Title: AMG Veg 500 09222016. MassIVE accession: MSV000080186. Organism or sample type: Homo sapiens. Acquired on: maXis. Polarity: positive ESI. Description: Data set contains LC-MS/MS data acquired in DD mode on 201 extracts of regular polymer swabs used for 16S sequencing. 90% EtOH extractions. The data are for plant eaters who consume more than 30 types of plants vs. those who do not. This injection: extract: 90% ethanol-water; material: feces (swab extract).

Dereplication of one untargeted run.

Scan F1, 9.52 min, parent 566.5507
549.544 16
548.540 47 C36H70NO2+ (loss of H2O)
530.526 8
292.300 5 C20H38N+
282.280 12 C18H36NO+
265.272 17
264.269 100 C18H34N+
252.271 8
Which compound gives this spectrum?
Head-group and chain ions give ceramide: Cer 18:1;O2/18:0, C36H71NO3, [M+H]+. Double-bond positions are not determined.

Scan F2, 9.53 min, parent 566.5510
549.540 13
548.539 36 C36H70NO2+ (loss of H2O)
530.527 7 C36H68NO+ (loss of 2 H2O)
518.529 4 C35H68NO+ (loss of CH4O2)
282.280 14 C18H36NO+
265.271 17
264.269 100 C18H34N+
252.267 6 C17H34N+
236.238 8 C16H30N+
What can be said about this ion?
ceramide; Cer 18:1;O2/18:0; C36H71NO3; [M+H]+.

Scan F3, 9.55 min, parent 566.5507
549.545 17
548.539 47 C36H70NO2+ (loss of H2O)
530.526 6
518.529 5 C35H68NO+ (loss of CH4O2)
292.298 6 C20H38N+
282.280 14 C18H36NO+
265.272 20
264.269 100 C18H34N+
252.271 4
236.236 10 C16H30N+
Which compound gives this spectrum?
Fragments are those of a ceramide. Mass fits Cer 18:1;O2/18:0, C36H71NO3, as [M+H]+.

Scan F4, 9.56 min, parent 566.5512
549.541 15
548.539 40 C36H70NO2+ (loss of H2O)
530.530 11 C36H68NO+ (loss of 2 H2O)
518.533 5
282.279 10 C18H36NO+
265.271 20
264.268 100 C18H34N+
252.267 8
236.238 11 C16H30N+
What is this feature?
[M+H]+ of Cer 18:1;O2/18:0, C36H71NO3 (rule-based lipid annotation).

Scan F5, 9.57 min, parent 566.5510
549.543 18
548.541 55 C36H70NO2+ (loss of H2O)
530.529 12 C36H68NO+ (loss of 2 H2O)
292.300 6 C20H38N+
282.280 20 C18H36NO+
265.271 20
264.268 100 C18H34N+
252.271 7
236.236 18 C16H30N+
Identity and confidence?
ceramide; Cer 18:1;O2/18:0; C36H71NO3; [M+H]+.

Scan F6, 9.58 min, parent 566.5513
549.544 15
548.540 47 C36H70NO2+ (loss of H2O)
530.531 9 C36H68NO+ (loss of 2 H2O)
282.278 13 C18H36NO+
265.273 19
264.269 100 C18H34N+
252.268 7 C17H34N+
237.243 4
236.236 15 C16H30N+
What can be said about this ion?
ceramide; Cer 18:1;O2/18:0; C36H71NO3; [M+H]+.

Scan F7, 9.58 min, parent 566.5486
549.543 12
548.539 41 C36H70NO2+ (loss of H2O)
530.536 7
292.300 8 C20H38N+
282.280 14 C18H36NO+
265.270 12
264.269 100 C18H34N+
252.268 10 C17H34N+
236.236 8
Best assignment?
Level 3: Cer 18:1;O2/18:0 | C36H71NO3 | [M+H]+.

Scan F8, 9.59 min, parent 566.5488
550.551 5
549.545 14
548.541 40 C36H70NO2+ (loss of H2O)
530.523 7
282.277 10
265.273 10
264.268 100 C18H34N+
252.269 11 C17H34N+
236.238 12
82.064 4 C5H8N+
What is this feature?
Head-group and chain ions give ceramide: Cer 18:1;O2/18:0, C36H71NO3, [M+H]+.

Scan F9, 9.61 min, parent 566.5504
549.543 17
548.540 51 C36H70NO2+ (loss of H2O)
531.535 5
530.527 10 C36H68NO+ (loss of 2 H2O)
284.294 5 C18H38NO+
282.279 15 C18H36NO+
265.271 15
264.268 100 C18H34N+
252.265 6
236.238 14 C16H30N+
What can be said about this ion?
[M+H]+ of Cer 18:1;O2/18:0, C36H71NO3 (rule-based lipid annotation). Double-bond positions are not determined.

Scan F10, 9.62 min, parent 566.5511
549.546 10
548.536 53
530.526 13
518.531 7 C35H68NO+ (loss of CH4O2)
284.295 7 C18H38NO+
282.279 20 C18H36NO+
265.273 24
264.269 100 C18H34N+
252.267 7 C17H34N+
236.237 9 C16H30N+
Annotation?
Level 3: Cer 18:1;O2/18:0 | C36H71NO3 | [M+H]+.

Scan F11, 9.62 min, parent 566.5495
549.540 21
548.538 45 C36H70NO2+ (loss of H2O)
530.529 10 C36H68NO+ (loss of 2 H2O)
282.279 13 C18H36NO+
265.271 15
264.269 100 C18H34N+
254.251 4
252.271 4
236.236 9 C16H30N+
What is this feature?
[M+H]+ of Cer 18:1;O2/18:0, C36H71NO3 (rule-based lipid annotation).

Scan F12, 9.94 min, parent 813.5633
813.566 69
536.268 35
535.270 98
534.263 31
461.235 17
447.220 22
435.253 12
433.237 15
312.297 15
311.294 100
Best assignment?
No annotation.

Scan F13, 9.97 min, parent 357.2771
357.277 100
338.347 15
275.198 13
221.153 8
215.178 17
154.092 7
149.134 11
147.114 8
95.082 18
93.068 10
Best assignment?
No annotation.

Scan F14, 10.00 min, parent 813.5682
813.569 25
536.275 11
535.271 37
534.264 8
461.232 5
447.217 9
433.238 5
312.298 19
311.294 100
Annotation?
Unassigned.

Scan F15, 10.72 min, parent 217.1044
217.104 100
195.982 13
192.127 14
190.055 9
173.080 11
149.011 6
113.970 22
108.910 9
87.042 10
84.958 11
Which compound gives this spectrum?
Unknown.

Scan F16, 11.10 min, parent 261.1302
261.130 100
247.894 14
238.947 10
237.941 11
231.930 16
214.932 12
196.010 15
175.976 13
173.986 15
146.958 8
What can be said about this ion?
Not annotated.

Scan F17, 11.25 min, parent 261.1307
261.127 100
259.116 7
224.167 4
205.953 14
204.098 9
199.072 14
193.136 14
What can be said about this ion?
Not annotated.

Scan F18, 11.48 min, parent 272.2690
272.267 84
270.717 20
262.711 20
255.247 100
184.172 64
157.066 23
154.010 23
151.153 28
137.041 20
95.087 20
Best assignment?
Not annotated.

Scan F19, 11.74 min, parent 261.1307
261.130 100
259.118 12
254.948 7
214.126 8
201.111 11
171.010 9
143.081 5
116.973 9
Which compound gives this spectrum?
Unassigned.

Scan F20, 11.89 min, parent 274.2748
274.275 100 precursor
257.272 7
256.263 6 C16H34NO+ (loss of H2O)
213.116 3
212.116 5
106.088 5
102.091 2 C5H12NO+ (loss of C11H24O)
97.101 3 C7H13+ (loss of C9H23NO2)
88.076 11 C4H10NO+ (loss of C12H26O)
86.057 4
What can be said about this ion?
Composition C16H36NO2+; not identified further. (p = 1.00).
Candidates, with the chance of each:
  Palmitic acid, CCCCCCCCCCCCCCCC(=O)O as [M+NH4]+ 0.30
  Lauryldiethanolamine, CCCCCCCCCCCCN(CCO)CCO as [M+H]+ 0.22
  Methyl pentadecanoate, CCCCCCCCCCCCCCC(=O)OC as [M+NH4]+ 0.03
  something else 0.45
